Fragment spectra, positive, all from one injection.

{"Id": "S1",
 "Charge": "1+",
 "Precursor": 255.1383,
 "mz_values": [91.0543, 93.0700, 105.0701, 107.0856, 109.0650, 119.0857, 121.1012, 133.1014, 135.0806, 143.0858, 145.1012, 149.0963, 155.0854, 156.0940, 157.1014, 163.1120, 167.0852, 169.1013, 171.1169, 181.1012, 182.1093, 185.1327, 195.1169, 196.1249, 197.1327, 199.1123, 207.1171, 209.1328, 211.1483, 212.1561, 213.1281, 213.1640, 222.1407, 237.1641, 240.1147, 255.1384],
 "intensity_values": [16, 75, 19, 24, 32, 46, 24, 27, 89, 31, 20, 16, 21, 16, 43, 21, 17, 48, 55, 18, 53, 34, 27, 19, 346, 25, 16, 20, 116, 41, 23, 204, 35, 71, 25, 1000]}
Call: Ion formula C17H19O2+; adduct and structure open. Retention time: 582 s.
Fragment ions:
  91.0543 = C7H7+
  93.0700 = C7H9+
  105.0701 = C8H9+
  107.0856 = C8H11+
  109.0650 = C7H9O+
  119.0857 = C9H11+
  121.1012 = C9H13+
  133.1014 = C10H13+
  135.0806 = C9H11O+
  143.0858 = C11H11+
  145.1012 = C11H13+
  149.0963 = C10H13O+
  155.0854 = C12H11+
  157.1014 = C12H13+
  163.1120 = C11H15O+
  167.0852 = C13H11+
  169.1013 = C13H13+
  171.1169 = C13H15+
  181.1012 = C14H13+
  182.1093 = C14H14+•
  185.1327 = C14H17+
  195.1169 = C15H15+
  197.1327 = C15H17+
  199.1123 = C14H15O+
  207.1171 = C16H15+
  209.1328 = C16H17+
  211.1483 = C16H19+
  213.1281 = C15H17O+
  255.1384 = C17H19O2+ (precursor)

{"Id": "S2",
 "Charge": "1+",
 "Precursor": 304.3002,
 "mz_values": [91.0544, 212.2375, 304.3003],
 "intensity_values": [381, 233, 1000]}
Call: Ion formula C21H38N+; adduct and structure open. Likely class: Benzene and substituted derivatives. Retention time: 583 s.
Fragment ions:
  91.0544 = C7H7+
  212.2375 = C14H30N+
  304.3003 = C21H38N+ (precursor)

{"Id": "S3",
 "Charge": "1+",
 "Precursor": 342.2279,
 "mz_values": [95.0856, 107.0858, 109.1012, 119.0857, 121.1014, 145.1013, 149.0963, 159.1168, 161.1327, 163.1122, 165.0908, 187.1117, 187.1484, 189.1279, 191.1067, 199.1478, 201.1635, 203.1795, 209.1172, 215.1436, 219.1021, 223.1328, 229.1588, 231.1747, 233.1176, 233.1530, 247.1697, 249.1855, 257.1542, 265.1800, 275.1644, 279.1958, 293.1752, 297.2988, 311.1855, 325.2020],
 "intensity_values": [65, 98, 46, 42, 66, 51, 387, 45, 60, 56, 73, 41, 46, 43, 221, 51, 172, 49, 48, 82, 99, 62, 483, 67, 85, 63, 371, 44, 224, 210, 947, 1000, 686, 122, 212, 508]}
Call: Ion formula C18H32NO5+; adduct and structure open. Retention time: 596 s.
Fragment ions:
  95.0856 = C7H11+
  107.0858 = C8H11+
  109.1012 = C8H13+
  119.0857 = C9H11+
  121.1014 = C9H13+
  145.1013 = C11H13+
  149.0963 = C10H13O+
  159.1168 = C12H15+
  161.1327 = C12H17+
  163.1122 = C11H15O+
  165.0908 = C10H13O2+
  187.1117 = C13H15O+
  187.1484 = C14H19+
  199.1478 = C15H19+
  201.1635 = C15H21+
  203.1795 = C15H23+
  209.1172 = C12H17O3+
  215.1436 = C15H19O+
  223.1328 = C13H19O3+
  229.1588 = C16H21O+
  231.1747 = C16H23O+
  233.1530 = C15H21O2+
  247.1697 = C16H23O2+
  249.1855 = C16H25O2+
  257.1542 = C17H21O2+
  265.1800 = C16H25O3+
  275.1644 = C17H23O3+
  279.1958 = C17H27O3+
  293.1752 = C17H25O4+
  311.1855 = C17H27O5+
  325.2020 = C18H29O5+

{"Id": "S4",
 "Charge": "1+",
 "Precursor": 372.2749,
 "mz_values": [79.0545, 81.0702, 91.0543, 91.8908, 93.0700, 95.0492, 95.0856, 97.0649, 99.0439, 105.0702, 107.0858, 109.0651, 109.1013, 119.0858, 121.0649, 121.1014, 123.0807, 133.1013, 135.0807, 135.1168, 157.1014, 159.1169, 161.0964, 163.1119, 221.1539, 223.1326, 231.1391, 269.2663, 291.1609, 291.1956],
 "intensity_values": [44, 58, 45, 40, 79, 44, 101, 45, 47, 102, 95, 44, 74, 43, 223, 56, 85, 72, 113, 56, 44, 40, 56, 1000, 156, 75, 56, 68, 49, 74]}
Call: Ion C20H38NO5+, likely [M+NH4]+ of C20H34O5; structure open. Likely class: Prenol lipids. Retention time: 596 s.
Fragment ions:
  79.0545 = C6H7+
  81.0702 = C6H9+
  91.0543 = C7H7+
  93.0700 = C7H9+
  95.0492 = C6H7O+
  95.0856 = C7H11+
  97.0649 = C6H9O+
  99.0439 = C5H7O2+
  105.0702 = C8H9+
  107.0858 = C8H11+
  109.0651 = C7H9O+
  109.1013 = C8H13+
  119.0858 = C9H11+
  121.0649 = C8H9O+
  121.1014 = C9H13+
  123.0807 = C8H11O+
  133.1013 = C10H13+
  135.0807 = C9H11O+
  135.1168 = C10H15+
  157.1014 = C12H13+
  159.1169 = C12H15+
  161.0964 = C11H13O+
  163.1119 = C11H15O+
  291.1956 = C18H27O3+

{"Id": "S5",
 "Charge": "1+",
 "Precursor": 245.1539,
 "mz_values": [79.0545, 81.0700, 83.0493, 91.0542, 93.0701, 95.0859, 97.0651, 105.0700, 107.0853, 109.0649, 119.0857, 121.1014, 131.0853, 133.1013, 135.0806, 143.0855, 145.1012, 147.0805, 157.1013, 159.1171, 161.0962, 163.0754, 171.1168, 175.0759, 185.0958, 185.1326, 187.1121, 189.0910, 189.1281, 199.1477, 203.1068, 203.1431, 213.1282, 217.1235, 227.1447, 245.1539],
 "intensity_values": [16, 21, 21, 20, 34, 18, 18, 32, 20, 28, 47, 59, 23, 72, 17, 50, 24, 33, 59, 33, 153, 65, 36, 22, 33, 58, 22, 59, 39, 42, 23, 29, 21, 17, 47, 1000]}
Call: Ion formula C16H21O2+; adduct and structure open. Possibly formed in the source. Retention time: 603 s.
Fragment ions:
  79.0545 = C6H7+
  81.0700 = C6H9+
  83.0493 = C5H7O+
  91.0542 = C7H7+
  93.0701 = C7H9+
  95.0859 = C7H11+
  97.0651 = C6H9O+
  105.0700 = C8H9+
  107.0853 = C8H11+
  109.0649 = C7H9O+
  119.0857 = C9H11+
  121.1014 = C9H13+
  131.0853 = C10H11+
  133.1013 = C10H13+
  135.0806 = C9H11O+
  143.0855 = C11H11+
  145.1012 = C11H13+
  147.0805 = C10H11O+
  157.1013 = C12H13+
  159.1171 = C12H15+
  161.0962 = C11H13O+
  163.0754 = C10H11O2+
  171.1168 = C13H15+
  175.0759 = C11H11O2+
  185.0958 = C13H13O+
  185.1326 = C14H17+
  187.1121 = C13H15O+
  189.0910 = C12H13O2+
  189.1281 = C13H17O+
  199.1477 = C15H19+
  203.1068 = C13H15O2+
  203.1431 = C14H19O+
  213.1282 = C15H17O+
  217.1235 = C14H17O2+
  245.1539 = C16H21O2+ (precursor)

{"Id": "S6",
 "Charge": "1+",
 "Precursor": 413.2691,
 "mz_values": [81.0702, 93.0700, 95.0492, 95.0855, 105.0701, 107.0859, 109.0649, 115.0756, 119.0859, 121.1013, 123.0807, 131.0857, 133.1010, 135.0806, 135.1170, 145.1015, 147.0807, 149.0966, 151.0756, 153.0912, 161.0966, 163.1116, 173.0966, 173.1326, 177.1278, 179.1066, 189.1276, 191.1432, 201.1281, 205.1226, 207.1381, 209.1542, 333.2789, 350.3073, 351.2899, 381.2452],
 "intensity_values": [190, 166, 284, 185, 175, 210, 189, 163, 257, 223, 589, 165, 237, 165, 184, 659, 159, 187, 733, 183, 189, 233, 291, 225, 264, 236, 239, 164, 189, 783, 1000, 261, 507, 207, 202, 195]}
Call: Ion formula C26H37O4+; adduct and structure open. Retention time: 608 s.
Fragment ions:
  81.0702 = C6H9+
  93.0700 = C7H9+
  95.0492 = C6H7O+
  95.0855 = C7H11+
  105.0701 = C8H9+
  107.0859 = C8H11+
  109.0649 = C7H9O+
  115.0756 = C6H11O2+
  119.0859 = C9H11+
  121.1013 = C9H13+
  123.0807 = C8H11O+
  131.0857 = C10H11+
  133.1010 = C10H13+
  135.0806 = C9H11O+
  135.1170 = C10H15+
  145.1015 = C11H13+
  147.0807 = C10H11O+
  149.0966 = C10H13O+
  151.0756 = C9H11O2+
  153.0912 = C9H13O2+
  161.0966 = C11H13O+
  163.1116 = C11H15O+
  173.0966 = C12H13O+
  173.1326 = C13H17+
  177.1278 = C12H17O+
  179.1066 = C11H15O2+
  189.1276 = C13H17O+
  191.1432 = C13H19O+
  201.1281 = C14H17O+
  205.1226 = C13H17O2+
  207.1381 = C13H19O2+
  209.1542 = C13H21O2+

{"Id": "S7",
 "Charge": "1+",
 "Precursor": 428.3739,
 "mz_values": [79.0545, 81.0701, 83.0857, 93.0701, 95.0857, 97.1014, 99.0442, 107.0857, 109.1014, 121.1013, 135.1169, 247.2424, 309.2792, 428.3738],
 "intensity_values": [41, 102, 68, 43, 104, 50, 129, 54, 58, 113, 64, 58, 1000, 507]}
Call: Ion formula C25H50NO4+; adduct and structure open. Retention time: 612 s.
Fragment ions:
  79.0545 = C6H7+
  81.0701 = C6H9+
  83.0857 = C6H11+
  93.0701 = C7H9+
  95.0857 = C7H11+
  97.1014 = C7H13+
  99.0442 = C5H7O2+
  107.0857 = C8H11+
  109.1014 = C8H13+
  121.1013 = C9H13+
  135.1169 = C10H15+
  309.2792 = C20H37O2+
  428.3738 = C25H50NO4+ (precursor)

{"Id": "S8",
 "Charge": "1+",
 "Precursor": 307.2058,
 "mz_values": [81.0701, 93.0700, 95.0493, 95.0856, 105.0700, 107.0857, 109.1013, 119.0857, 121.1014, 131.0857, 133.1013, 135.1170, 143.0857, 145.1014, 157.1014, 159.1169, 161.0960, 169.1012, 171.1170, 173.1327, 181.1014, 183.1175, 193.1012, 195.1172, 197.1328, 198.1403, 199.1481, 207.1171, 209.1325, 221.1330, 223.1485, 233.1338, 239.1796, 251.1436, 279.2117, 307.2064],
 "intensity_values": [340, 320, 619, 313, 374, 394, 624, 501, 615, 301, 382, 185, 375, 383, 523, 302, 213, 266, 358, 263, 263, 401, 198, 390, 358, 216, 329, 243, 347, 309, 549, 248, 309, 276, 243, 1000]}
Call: Ion formula C22H27O+; adduct and structure open. Retention time: 614 s.
Fragment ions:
  81.0701 = C6H9+
  93.0700 = C7H9+
  95.0493 = C6H7O+
  95.0856 = C7H11+
  105.0700 = C8H9+
  107.0857 = C8H11+
  109.1013 = C8H13+
  119.0857 = C9H11+
  121.1014 = C9H13+
  131.0857 = C10H11+
  133.1013 = C10H13+
  135.1170 = C10H15+
  143.0857 = C11H11+
  145.1014 = C11H13+
  157.1014 = C12H13+
  159.1169 = C12H15+
  161.0960 = C11H13O+
  169.1012 = C13H13+
  171.1170 = C13H15+
  173.1327 = C13H17+
  181.1014 = C14H13+
  183.1175 = C14H15+
  193.1012 = C15H13+
  195.1172 = C15H15+
  197.1328 = C15H17+
  198.1403 = C15H18+•
  199.1481 = C15H19+
  207.1171 = C16H15+
  209.1325 = C16H17+
  221.1330 = C17H17+
  223.1485 = C17H19+
  233.1338 = C18H17+
  239.1796 = C18H23+
  251.1436 = C18H19O+
  279.2117 = C21H27+
  307.2064 = C22H27O+ (precursor)

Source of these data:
Source given for the study: Ocean Environmental Samples
Acquired on: Q Exactive
This injection: method: Q Exactive
Title: 220420 EcoHABMBARI0421 EnvMetabOrbi
